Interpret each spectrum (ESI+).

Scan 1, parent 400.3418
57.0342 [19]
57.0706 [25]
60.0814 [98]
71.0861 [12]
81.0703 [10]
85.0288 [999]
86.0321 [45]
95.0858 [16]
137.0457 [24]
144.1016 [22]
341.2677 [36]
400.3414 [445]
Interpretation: Main product ions: 85.0288 C4H5O2+, 60.0814 C3H10N+. The ion is C23H46NO4+. Class: Fatty Acyls. (p = 1.00). tR 3.0 min.

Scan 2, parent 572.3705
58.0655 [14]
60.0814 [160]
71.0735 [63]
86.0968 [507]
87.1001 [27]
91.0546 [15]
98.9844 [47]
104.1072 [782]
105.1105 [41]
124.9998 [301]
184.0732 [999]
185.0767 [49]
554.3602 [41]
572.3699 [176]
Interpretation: The ion is C28H56NNaO7P+. Class: Glycerophospholipids. Another ion of the same compound would help confirm this. (p = 0.94). tR 3.0 min.

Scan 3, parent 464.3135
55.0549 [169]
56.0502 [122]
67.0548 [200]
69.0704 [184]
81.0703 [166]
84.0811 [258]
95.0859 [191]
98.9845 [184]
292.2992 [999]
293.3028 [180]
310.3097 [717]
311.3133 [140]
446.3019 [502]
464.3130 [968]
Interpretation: Peaks explained: 446.3019 C23H45NO5P+, 310.3097 C20H40NO+, 292.2992 C20H38N+. The ion is C23H47NO6P+. (p = 1.00). tR 3.0 min.

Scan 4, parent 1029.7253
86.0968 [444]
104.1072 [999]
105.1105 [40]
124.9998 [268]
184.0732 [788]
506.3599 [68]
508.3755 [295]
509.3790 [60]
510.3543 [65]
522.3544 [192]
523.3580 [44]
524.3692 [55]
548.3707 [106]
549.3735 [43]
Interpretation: The ion is C52H107N2O13P2+. Another ion of the same compound would help confirm this. (p = 0.92). tR 3.0 min.

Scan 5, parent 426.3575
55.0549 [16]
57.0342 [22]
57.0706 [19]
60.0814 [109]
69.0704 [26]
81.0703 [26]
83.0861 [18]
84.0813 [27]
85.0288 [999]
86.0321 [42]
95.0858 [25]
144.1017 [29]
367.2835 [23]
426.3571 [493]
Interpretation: The ion is C25H48NO4+. (p = 1.00). tR 3.0 min.

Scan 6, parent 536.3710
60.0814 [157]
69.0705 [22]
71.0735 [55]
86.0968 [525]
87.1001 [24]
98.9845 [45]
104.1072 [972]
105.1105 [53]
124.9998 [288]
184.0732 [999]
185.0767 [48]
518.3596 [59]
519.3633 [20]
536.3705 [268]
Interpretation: Fragments: 184.0732 C5H15NO4P+, 104.1072 C5H14NO+, 86.0968 C5H12N+. Lipid: LPC 19:1 (C27H54NO7P, [M+H]+). The chain is known only by its carbons and double bonds. tR 3.0 min.

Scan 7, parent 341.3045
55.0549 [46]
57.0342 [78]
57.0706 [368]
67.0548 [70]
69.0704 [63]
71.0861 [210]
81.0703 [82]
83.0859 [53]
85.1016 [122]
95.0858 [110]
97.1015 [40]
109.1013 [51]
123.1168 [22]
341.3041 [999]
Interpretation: Main product ions: 95.0858 C7H11+, 85.1016 C6H13+, 81.0703 C6H9+, 71.0861 C5H11+, 57.0706 C4H9+, 57.0342 C3H5O+. The ion is C21H41O3+. (p = 1.00). tR 3.0 min.

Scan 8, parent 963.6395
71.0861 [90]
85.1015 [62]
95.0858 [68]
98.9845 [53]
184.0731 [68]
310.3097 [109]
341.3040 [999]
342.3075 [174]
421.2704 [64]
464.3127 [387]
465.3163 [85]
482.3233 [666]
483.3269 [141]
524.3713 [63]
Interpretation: Assigned ions: 464.3127 C23H47NO6P+, 341.3040 C21H41O3+. The ion is C46H97N2O14P2+. Class: Glycerophospholipids. (p = 0.95). tR 3.0 min.

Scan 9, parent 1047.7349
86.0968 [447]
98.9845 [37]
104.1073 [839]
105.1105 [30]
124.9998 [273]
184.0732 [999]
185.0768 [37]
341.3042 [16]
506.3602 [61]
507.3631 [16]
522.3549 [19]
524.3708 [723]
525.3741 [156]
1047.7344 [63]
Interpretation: The ion is C52H109N2O14P2+. Class: Glycerophospholipids. (p = 0.99). tR 3.0 min.

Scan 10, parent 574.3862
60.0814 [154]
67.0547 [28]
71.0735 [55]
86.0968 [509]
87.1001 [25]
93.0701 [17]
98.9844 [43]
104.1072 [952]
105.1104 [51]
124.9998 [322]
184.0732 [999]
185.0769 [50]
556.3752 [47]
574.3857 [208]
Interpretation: LPC 22:3, C30H56NO7P, [M+H]+; lysophosphatidylcholine by its class-specific fragments. tR 3.0 min.

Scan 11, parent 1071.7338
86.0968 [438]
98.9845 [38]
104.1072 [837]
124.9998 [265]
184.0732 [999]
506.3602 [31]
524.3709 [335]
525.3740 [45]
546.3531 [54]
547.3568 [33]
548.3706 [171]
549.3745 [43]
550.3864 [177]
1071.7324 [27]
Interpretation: [2M+H]+ of LPC 19:1, C27H54NO7P. Another ion of the same compound would help confirm this. (p = 0.91). tR 3.0 min.

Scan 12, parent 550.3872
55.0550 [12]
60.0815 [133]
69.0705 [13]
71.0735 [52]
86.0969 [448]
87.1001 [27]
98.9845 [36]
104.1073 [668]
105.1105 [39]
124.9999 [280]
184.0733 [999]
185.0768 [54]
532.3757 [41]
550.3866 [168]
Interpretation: Assigned ions: 184.0733 C5H15NO4P+, 104.1073 C5H14NO+, 86.0969 C5H12N+. lysophosphatidylcholine; LPC 20:1; C28H56NO7P; [M+H]+. Possibly an in-source product of scan 11. tR 3.0 min.

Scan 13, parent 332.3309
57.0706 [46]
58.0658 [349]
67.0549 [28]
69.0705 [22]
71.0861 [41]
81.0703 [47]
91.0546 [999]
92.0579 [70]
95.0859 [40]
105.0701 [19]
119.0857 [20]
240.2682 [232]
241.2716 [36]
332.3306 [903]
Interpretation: Fragments: 91.0546 C7H7+, 58.0658 C3H8N+. Benzyl-dimethyl-tetradecylammonium, CCCCCCCCCCCCCC[N+](C)(C)Cc1ccccc1 or a close isomer (C23H42N, [M]+). Class: Benzene and substituted derivatives. (p = 0.94). tR 3.1 min.
Structure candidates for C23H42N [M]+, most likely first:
- Benzyl-dimethyl-tetradecylammonium, CCCCCCCCCCCCCC[N+](C)(C)Cc1ccccc1, p=0.94
- none of these, p=0.06

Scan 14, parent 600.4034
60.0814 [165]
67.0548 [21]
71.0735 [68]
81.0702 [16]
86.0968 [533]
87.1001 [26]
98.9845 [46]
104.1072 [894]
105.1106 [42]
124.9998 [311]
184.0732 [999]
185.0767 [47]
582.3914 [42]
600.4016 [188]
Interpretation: Assigned ions: 184.0732 C5H15NO4P+, 104.1072 C5H14NO+. Level 3: LPC 24:4 | C32H58NO7P | [M+H]+. tR 3.1 min.

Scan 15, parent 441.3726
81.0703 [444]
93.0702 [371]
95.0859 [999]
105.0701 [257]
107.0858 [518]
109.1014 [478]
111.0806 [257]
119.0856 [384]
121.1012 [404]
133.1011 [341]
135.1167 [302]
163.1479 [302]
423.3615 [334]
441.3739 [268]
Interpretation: Fragments: 109.1014 C8H13+, 107.0858 C8H11+, 95.0859 C7H11+, 81.0703 C6H9+. Likely formula C30H48O2 ([M+H]+, ion C30H49O2+). Class: Prenol lipids. (p = 0.82). tR 3.1 min.
Structure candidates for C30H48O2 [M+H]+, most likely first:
- allobetulone, CC1(C)CCC23CCC4(C)C(CCC5C6(C)CCC(=O)C(C)(C)C6CCC54C)C2C1OC3, p=0.08
- Canophyllal, CC1C(=O)CCC2C1(C)CCC1C2(C)CCC2(C)C3CC(C)(C)CCC3(C=O)CCC12C, p=0.06
- none of these, p=0.86

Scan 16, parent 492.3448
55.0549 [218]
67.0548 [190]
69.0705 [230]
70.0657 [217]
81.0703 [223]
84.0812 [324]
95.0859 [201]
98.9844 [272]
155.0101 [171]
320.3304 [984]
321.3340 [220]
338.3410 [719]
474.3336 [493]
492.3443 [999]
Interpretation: Peaks explained: 474.3336 C25H49NO5P+, 338.3410 C22H44NO+, 320.3304 C22H42N+, 98.9844 H4O4P+, 84.0812 C5H10N+, 69.0705 C5H9+. [M+H]+ of LPE O-20:2, C25H50NO6P. (p = 0.91). tR 3.1 min.

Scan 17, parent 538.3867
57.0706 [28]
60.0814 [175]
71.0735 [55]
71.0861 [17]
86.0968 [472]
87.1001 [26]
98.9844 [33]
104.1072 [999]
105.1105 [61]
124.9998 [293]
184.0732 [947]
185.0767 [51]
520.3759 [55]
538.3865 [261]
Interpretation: Assigned ions: 184.0732 C5H15NO4P+, 104.1072 C5H14NO+, 86.0968 C5H12N+. [M+H]+ of LPC 19:0, C27H56NO7P (rule-based lipid annotation). tR 3.1 min.

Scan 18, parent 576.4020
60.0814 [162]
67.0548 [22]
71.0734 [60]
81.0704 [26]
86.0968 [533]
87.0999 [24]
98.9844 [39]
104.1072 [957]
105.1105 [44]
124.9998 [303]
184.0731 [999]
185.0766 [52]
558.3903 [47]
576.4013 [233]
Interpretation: Main product ions: 558.3903 C30H57NO6P+, 184.0731 C5H15NO4P+, 124.9998 C2H6O4P+, 104.1072 C5H14NO+, 86.0968 C5H12N+, 60.0814 C3H10N+. LPC 22:2, C30H58NO7P, [M+H]+; lysophosphatidylcholine by its class-specific fragments. tR 3.1 min.

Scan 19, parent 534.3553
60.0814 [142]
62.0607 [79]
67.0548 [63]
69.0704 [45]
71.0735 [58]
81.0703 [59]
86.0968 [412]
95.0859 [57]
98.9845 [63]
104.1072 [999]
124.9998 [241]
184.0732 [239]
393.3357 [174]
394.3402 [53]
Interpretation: Fragments: 184.0732 C5H15NO4P+, 124.9998 C2H6O4P+, 104.1072 C5H14NO+, 86.0968 C5H12N+. The ion is C27H53NO7P+. Class: Glycerophospholipids. (p = 0.98). tR 3.1 min.

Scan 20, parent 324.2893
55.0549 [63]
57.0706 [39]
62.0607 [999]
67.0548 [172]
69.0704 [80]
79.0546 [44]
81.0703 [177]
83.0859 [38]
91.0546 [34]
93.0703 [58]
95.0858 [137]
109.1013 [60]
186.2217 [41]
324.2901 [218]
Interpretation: Main product ions: 95.0858 C7H11+, 81.0703 C6H9+, 69.0704 C5H9+, 67.0548 C5H7+, 62.0607 C2H8NO+, 55.0549 C4H7+. [M+H]+ of NAE 18:2, C20H37NO2. (p = 0.98). tR 3.1 min.

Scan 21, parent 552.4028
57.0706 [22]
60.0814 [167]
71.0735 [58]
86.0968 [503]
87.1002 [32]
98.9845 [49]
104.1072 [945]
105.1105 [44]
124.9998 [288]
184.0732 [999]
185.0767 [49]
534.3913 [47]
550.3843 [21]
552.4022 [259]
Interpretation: Assigned ions: 184.0732 C5H15NO4P+, 124.9998 C2H6O4P+, 104.1072 C5H14NO+, 86.0968 C5H12N+. [M+H]+ of LPC 20:0, C28H58NO7P (rule-based lipid annotation). tR 3.1 min.

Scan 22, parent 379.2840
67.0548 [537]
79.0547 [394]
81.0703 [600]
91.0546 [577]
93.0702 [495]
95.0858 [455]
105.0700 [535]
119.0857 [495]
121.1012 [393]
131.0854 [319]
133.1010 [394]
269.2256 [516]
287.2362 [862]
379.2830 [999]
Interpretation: Fragment formulas: 287.2362 C20H31O+, 91.0546 C7H7+, 81.0703 C6H9+. The ion is C23H39O4+. (p = 1.00). tR 3.2 min.

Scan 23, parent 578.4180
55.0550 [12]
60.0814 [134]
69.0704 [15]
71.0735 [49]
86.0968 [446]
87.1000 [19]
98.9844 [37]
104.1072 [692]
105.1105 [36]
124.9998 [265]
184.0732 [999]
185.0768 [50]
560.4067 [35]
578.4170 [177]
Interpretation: Fragment formulas: 184.0732 C5H15NO4P+, 124.9998 C2H6O4P+, 104.1072 C5H14NO+, 86.0968 C5H12N+, 60.0814 C3H10N+. lysophosphatidylcholine; LPC 22:1; C30H60NO7P; [M+H]+. tR 3.2 min.

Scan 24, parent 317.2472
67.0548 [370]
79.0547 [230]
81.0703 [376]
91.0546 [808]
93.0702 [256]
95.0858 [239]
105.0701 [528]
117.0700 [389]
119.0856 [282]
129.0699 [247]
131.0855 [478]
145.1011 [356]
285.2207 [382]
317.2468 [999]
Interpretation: Main product ions: 131.0855 C10H11+, 105.0701 C8H9+, 91.0546 C7H7+. The ion is C21H33O2+. (p = 1.00). tR 3.2 min.

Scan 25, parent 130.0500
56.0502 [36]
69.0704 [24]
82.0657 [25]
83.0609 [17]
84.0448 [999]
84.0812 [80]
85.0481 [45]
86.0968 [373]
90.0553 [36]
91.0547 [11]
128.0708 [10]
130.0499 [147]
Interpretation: The ion is C5H8NO3+. Class: Carboxylic acids and derivatives. May be an in-source fragment. (p = 1.00). tR 3.2 min.

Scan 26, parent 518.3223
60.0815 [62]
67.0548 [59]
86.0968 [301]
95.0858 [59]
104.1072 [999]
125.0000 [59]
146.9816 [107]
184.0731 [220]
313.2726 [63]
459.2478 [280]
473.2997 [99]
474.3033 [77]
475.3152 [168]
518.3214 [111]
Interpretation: Assigned ions: 104.1072 C5H14NO+, 86.0968 C5H12N+. Level 3: C24H50NO7P | [M+Na]+ | LPC 16:0 or isomer. tR 3.2 min.

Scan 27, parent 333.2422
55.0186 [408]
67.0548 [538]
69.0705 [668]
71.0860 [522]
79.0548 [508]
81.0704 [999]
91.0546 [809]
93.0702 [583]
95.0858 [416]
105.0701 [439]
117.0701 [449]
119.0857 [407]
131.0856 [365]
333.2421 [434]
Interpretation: Assigned ions: 93.0702 C7H9+, 91.0546 C7H7+, 81.0704 C6H9+, 69.0705 C5H9+. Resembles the [M+H-H2O]+ spectrum of FA 20:4;O (m/z 303.2319); the precursor differs by +CH2O. Ion formula C21H33O3+. The scaffold is a hypothesis. tR 3.2 min.

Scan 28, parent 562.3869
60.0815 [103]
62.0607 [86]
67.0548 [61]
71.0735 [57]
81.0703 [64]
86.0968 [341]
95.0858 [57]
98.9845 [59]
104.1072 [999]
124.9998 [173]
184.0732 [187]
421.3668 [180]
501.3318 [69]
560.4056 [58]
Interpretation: Peaks explained: 421.3668 C27H49O3+, 184.0732 C5H15NO4P+, 104.1072 C5H14NO+, 86.0968 C5H12N+. The ion is C29H57NO7P+. Class: Glycerophospholipids. (p = 0.92). tR 3.2 min.

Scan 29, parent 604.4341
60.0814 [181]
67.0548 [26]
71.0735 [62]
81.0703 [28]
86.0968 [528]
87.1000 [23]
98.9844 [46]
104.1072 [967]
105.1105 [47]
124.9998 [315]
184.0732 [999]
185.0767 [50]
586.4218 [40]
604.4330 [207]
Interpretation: Fragments: 184.0732 C5H15NO4P+, 124.9998 C2H6O4P+, 104.1072 C5H14NO+, 86.0968 C5H12N+. Lipid: LPC 24:2 (C32H62NO7P, [M+H]+). tR 3.2 min.

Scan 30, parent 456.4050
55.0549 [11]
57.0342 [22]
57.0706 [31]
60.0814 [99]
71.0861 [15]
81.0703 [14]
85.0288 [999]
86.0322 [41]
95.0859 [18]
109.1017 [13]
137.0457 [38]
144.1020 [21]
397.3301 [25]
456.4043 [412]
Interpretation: Peaks explained: 85.0288 C4H5O2+, 60.0814 C3H10N+. Fragments are those of a acylcarnitine. Mass fits CAR 20:0, C27H53NO4, as [M+H]+. tR 3.2 min.

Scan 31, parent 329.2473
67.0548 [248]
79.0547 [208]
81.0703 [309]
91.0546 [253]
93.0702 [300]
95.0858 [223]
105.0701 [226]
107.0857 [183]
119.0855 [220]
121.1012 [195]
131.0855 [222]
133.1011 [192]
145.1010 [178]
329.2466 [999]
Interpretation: Peaks explained: 93.0702 C7H9+, 81.0703 C6H9+. The ion is C22H33O2+. Class: Fatty Acyls. (p = 1.00). tR 3.2 min.

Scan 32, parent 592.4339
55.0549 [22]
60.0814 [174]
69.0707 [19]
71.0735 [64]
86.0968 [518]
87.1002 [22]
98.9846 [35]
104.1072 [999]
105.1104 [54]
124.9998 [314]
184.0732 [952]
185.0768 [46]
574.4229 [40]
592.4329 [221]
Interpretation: Peaks explained: 184.0732 C5H15NO4P+, 104.1072 C5H14NO+, 86.0968 C5H12N+. Fragments are those of a lysophosphatidylcholine. Mass fits LPC 23:1, C31H62NO7P, as [M+H]+. tR 3.2 min.

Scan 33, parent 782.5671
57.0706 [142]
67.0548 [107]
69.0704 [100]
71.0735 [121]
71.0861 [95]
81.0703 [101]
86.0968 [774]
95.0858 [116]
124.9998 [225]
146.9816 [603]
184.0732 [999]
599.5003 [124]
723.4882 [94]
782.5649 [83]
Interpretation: Fragment formulas: 599.5003 C37H68NaO4+, 146.9816 C2H5NaO4P+, 95.0858 C7H11+, 86.0968 C5H12N+, 67.0548 C5H7+, 57.0706 C4H9+. The ion is C42H82NNaO8P+. Class: Glycerophospholipids. (p = 0.95). tR 3.2 min.

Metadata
Organism: Mus musculus
MS platform: Q Exactive Plus
Sample: treatment: carnitine; intestine segment position: C; health: acute Chagas disease (T. cruzi infected); time: 10 days of treatment; material: large intestine tissue
Title: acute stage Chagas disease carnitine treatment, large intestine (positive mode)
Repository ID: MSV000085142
